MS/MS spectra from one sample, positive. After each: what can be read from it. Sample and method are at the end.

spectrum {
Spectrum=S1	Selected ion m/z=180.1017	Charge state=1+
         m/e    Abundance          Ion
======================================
    180.1016          100 C10H14NO2+ (precursor)
    162.0911            6 C10H12NO+ loss of H2O
    138.0911           15 C8H12NO+ loss of C2H2O
    136.1119            4 C9H14N+ loss of CO2
    134.0962            2 C9H12N+ loss of CH2O2
    121.0886            9   C8H11N+•
    120.0806           14 C8H10N+ loss of C2H4O2
    110.0963            3 C7H12N+ loss of C3H2O2
     97.9912            3
     56.9652            7
}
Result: Ion formula C10H14NO2+; adduct and structure open. Retention time: 3.3 min.

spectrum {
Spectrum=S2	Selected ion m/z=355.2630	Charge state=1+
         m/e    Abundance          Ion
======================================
    355.2629          100 C24H35O2+ (precursor)
    213.1635           11    C16H21+
    199.1480           13    C15H19+
    159.1164            8    C12H15+
    145.1008           12    C11H13+
    107.0852            8     C8H11+
    105.0697           10      C8H9+
     95.0856            8     C7H11+
     93.0697            8      C7H9+
     81.0700            9      C6H9+
}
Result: Ion formula C24H35O2+; adduct and structure open. Likely class: Steroids and steroid derivatives. Retention time: 3.8 min.

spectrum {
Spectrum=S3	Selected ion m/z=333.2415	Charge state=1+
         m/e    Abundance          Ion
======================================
    333.2417          100 C21H33O3+ (precursor)
    315.2306           39 C21H31O2+ loss of H2O
    297.2197           21 C21H29O+ loss of 2 H2O
    159.1167           16    C12H15+
    149.1324           14    C11H17+
    147.1167           18    C11H15+
    135.1166           17    C10H15+
    133.1009           14    C10H13+
    121.1010           15     C9H13+
    107.0854           14     C8H11+
}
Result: Ion formula C21H33O3+; adduct and structure open. Likely class: Steroids and steroid derivatives. Retention time: 4.0 min.

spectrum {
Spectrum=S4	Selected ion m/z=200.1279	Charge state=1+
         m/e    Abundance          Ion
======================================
    200.1275           34 C10H18NO3+ (precursor)
    183.1173            4
    146.0870            4
    133.1438            4
    126.0911          100 C7H12NO+ loss of C3H6O2
    117.9590            8
    100.0757            7   C5H10NO+
     83.0856           22     C6H11+
     74.0966           27    C4H12N+
     55.0546            6      C4H7+
}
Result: Ion formula C10H18NO3+; adduct and structure open. Retention time: 3.3 min.

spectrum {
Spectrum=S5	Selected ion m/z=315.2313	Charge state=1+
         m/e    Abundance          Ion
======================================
    315.2305          100 C21H31O2+ (precursor)
    297.2203           43 C21H29O+ loss of H2O
    175.1112           20   C12H15O+
    159.1166           16    C12H15+
    147.1161           22    C11H15+
    145.1008           18    C11H13+
    133.1010           21    C10H13+
    121.1010           18     C9H13+
    109.1010           16     C8H13+
    107.0851           20     C8H11+
}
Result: Ion formula C21H31O2+; adduct and structure open. Likely class: Steroids and steroid derivatives. Retention time: 4.0 min.

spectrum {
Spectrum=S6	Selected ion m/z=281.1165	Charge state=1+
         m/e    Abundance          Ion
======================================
    281.1161           20 C18H17O3+ (precursor)
    263.1061           16 C18H15O2+ loss of H2O
    245.0955            7 C18H13O+ loss of 2 H2O
    235.1119            2
    149.0594            9    C9H9O2+
    134.0677            4
    133.0645          100     C9H9O+
    107.0489            7     C7H7O+
    105.0699            4
}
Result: Ion formula C18H17O3+; adduct and structure open. Likely class: Furanoid lignans. Retention time: 3.6 min.
Structure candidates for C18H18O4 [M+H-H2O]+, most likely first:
- 30% Enterolactone, O=C1OCC(Cc2cccc(O)c2)C1Cc1cccc(O)c1
- 70% other

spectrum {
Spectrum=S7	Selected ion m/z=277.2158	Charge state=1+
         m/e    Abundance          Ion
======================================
    277.2154          100 C18H29O2+ (precursor)
    149.1323           22    C11H17+
    135.1167           51    C10H15+
    121.1009           73     C9H13+
    107.0858           27     C8H11+
     95.0854           26     C7H11+
     93.0699           28      C7H9+
     81.0699           32      C6H9+
     79.0545           22      C6H7+
     67.0545           18      C5H7+
}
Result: Ion formula C18H29O2+; adduct and structure open. Likely class: Fatty Acyls. Retention time: 3.6 min.

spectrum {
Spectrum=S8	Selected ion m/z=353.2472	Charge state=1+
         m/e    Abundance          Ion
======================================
    353.2472          100 C24H33O2+ (precursor)
    335.2358           18 C24H31O+ loss of H2O
    317.2263            9 C24H29+ loss of 2 H2O
    211.1475           12    C16H19+
    197.1325            7    C15H17+
    159.1166           12    C12H15+
    157.1010           18    C12H13+
    145.1010            9    C11H13+
    107.0853            7     C8H11+
     95.0854           10     C7H11+
}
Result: Ion formula C24H33O2+; adduct and structure open. Likely class: Steroids and steroid derivatives. Retention time: 3.9 min.

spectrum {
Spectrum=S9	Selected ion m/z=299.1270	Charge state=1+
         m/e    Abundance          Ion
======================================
    299.1243            8 C18H19O4+ (precursor)
    281.1165           12 C18H17O3+ loss of H2O
    263.1057           16 C18H15O2+ loss of 2 H2O
    245.0951            7 C18H13O+ loss of 3 H2O
    235.1124            5 C17H15O+ loss of CH2O2 + H2O
    149.0594            6    C9H9O2+
    145.0648            7    C10H9O+
    134.0680            8
    133.0646          100     C9H9O+
    107.0489           71     C7H7O+
}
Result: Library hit: Enterolactone; C18H18O4; [M+H]+; O=C1OCC(Cc2cccc(O)c2)C1Cc1cccc(O)c1. Belongs to Lignans, neolignans and related compounds > Furanoid lignans. Retention time: 3.6 min.

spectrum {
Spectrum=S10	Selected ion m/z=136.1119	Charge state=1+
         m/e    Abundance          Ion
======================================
    136.1118          100 C9H14N+ (precursor)
    126.0547            2
    121.0882            5   C8H11N+•
    108.0806            1 C7H10N+ loss of C2H4
    107.0857            2 C8H11+ loss of CH3N
     95.0853            1 C7H11+ loss of C2H3N
     95.0489            1
     93.0701            4 C7H9+ loss of C2H5N
     91.0540            7 C7H7+ loss of C2H7N
     79.0543            1 C6H7+ loss of C3H7N
}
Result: Ion formula C9H14N+; adduct and structure open. Retention time: 3.3 min.

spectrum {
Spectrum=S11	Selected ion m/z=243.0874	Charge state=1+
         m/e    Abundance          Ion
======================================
    243.0872          100 C12H11N4O2+ (precursor)
    218.0932            1
    217.0794            1
    216.0766           16 C11H10N3O2+ loss of HCN
    200.0818            3 C11H10N3O+ loss of HNCO
    198.0661            2 C11H8N3O+ loss of CH3NO
    190.0975            1
    174.1022            1
    173.0904            1
    172.0866           17 C10H10N3+ loss of C2HNO2
}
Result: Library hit: lumichrome; C12H10N4O2; [M+H]+; c1(O)nc(O)c2nc3cc(C)c(C)cc3nc2n1. Compound class: Organoheterocyclic compounds / Pteridines and derivatives. Retention time: 3.2 min.

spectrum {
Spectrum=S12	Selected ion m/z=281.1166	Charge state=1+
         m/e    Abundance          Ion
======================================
    281.1165          100 C18H17O3+ (precursor)
    263.1061           35 C18H15O2+ loss of H2O
    239.1064            9 C16H15O2+ loss of C2H2O
    235.1117            4 C17H15O+ loss of CH2O2
    187.0750           33 C12H11O2+ loss of C6H6O
    161.0595           20   C10H9O2+
    159.0804            4   C11H11O+
    145.0646           19    C10H9O+
    133.0646           27     C9H9O+
    107.0490           89     C7H7O+
}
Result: Ion formula C18H17O3+; adduct and structure open. Retention time: 3.3 min.

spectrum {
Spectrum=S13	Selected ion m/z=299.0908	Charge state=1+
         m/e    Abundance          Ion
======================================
    299.0904          100 C17H15O5+ (precursor)
    281.0849            4
    271.0963           14 C16H15O4+ loss of CO
    257.0797           54 C15H13O4+ loss of C2H2O
    254.0892            6
    253.0853           93 C16H13O3+ loss of CH2O2
    225.0902           34 C15H13O2+ loss of C2H2O3
    211.0760           15 C14H11O2+ loss of C3H4O3
     98.0305            3
}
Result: Ion formula C17H15O5+; adduct and structure open. Retention time: 3.2 min.

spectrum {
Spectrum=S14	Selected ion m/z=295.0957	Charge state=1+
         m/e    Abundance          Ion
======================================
    295.0956          100 C18H15O4+ (precursor)
    277.0852            7 C18H13O3+ loss of H2O
    268.1042            3
    267.1009           35 C17H15O3+ loss of CO
    253.0854           17 C16H13O3+ loss of C2H2O
    249.0906           20 C17H13O2+ loss of CH2O2
    225.0907           14 C15H13O2+ loss of C3H2O2
    221.0959           10 C16H13O+ loss of C2H2O3
    211.0744            2 C14H11O2+ loss of C4H4O2
    207.0806            2 C15H11O+ loss of C3H4O3
}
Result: Ion formula C18H15O4+; adduct and structure open. Retention time: 3.4 min.

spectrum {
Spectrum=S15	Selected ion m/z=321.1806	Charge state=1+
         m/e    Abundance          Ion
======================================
    303.1691           24 C17H23N2O3+ loss of H2O
    275.1746           33 C16H23N2O2+ loss of CH2O2
    196.0964           25 C10H14NO3+
    178.0859           56 C10H12NO2+
    168.1016          100  C9H14NO2+
    150.0911           85   C9H12NO+
    136.0755           21   C8H10NO+
    126.0911           42   C7H12NO+
    108.0806           63    C7H10N+
     83.0855           23     C6H11+
}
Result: C17H25N2O4+; most likely C17H24N2O4 as [M+H]+. No structure assigned. Retention time: 3.6 min.

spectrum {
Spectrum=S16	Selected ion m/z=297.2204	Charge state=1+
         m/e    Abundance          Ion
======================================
    297.2206          100 C21H29O+ (precursor)
    279.2108           17 C21H27+ loss of H2O
    250.9382           11
    232.9281           15
    175.1116           11   C12H15O+
    171.1165           10    C13H15+
    133.1011           11    C10H13+
    107.0854           13     C8H11+
    105.0699           12      C8H9+
     93.0700           10      C7H9+
}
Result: Ion formula C21H29O+; adduct and structure open. Retention time: 4.0 min.

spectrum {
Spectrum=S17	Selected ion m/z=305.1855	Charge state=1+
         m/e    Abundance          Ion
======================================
    305.1844            7 C17H25N2O3+ (precursor)
    245.1643           16 C15H21N2O+ loss of C2H4O2
    181.1049            6
    180.1016          100 C10H14NO2+
    168.1016            4  C9H14NO2+
    166.0860           27  C9H12NO2+
    138.0910           15   C8H12NO+
    124.0757            8   C7H10NO+
    108.0808            6    C7H10N+
     95.0853            7     C7H11+
}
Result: Ion formula C17H25N2O3+; adduct and structure open. Retention time: 3.4 min.

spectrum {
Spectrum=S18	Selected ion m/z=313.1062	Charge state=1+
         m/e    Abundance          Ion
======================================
    313.1059           59 C18H17O5+ (precursor)
    296.0991           10
    295.0956          100 C18H15O4+ loss of H2O
    277.0850            9 C18H13O3+ loss of 2 H2O
    267.1009           44 C17H15O3+ loss of CH2O2
    254.0889            6
    253.0853           70 C16H13O3+ loss of C2H4O2
    249.0904           22 C17H13O2+ loss of CH2O2 + H2O
    225.0906           31 C15H13O2+ loss of C3H4O3
    221.0959           10 C16H13O+ loss of C2H4O4
}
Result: C18H17O5+; most likely C18H16O5 as [M+H]+. No structure assigned. Retention time: 3.4 min.

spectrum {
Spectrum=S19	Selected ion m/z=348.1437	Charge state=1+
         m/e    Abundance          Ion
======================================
    313.1060            8 C18H17O5+ loss of H2O + NH3
    296.0986           10
    295.0956          100 C18H15O4+ loss of 2 H2O + NH3
    285.1114            2
    277.0852            2
    268.1042            3
    267.1008           32 C17H15O3+ loss of CH7NO3
    249.0904           11 C17H13O2+ loss of CH9NO4
    225.0906            4  C15H13O2+
    221.0956            7   C16H13O+
}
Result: Ion formula C18H22NO6+; adduct and structure open. Retention time: 3.4 min.

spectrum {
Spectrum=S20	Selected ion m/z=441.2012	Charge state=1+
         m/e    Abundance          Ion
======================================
    265.1542           30 C14H21N2O3+
    178.0581            6
    177.0543          100 C10H9O3+ feruloyl acylium
    145.0282           25    C9H5O2+
}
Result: Diferuloyl putrescine, COc1cc(C=CC(=O)NCCCCNC(=O)C=Cc2ccc(O)c(OC)c2)ccc1O; C24H28N2O6, [M+H]+. No standard was run. Likely class: Cinnamic acids and derivatives. Retention time: 3.8 min.
Structure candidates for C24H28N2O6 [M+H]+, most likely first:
- 94% Diferuloyl putrescine, COc1cc(C=CC(=O)NCCCCNC(=O)C=Cc2ccc(O)c(OC)c2)ccc1O
- 6% other

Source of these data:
Organism: Rattus norvegicus
Instrument: Q Exactive
Sample metadata: extract: 50% MeOH; method: C18 reverse phase, positive mode, Q Exactive; setting: site NY; material: cecum
Study: CMI - SEED - Cecum Metabolomics
Accession: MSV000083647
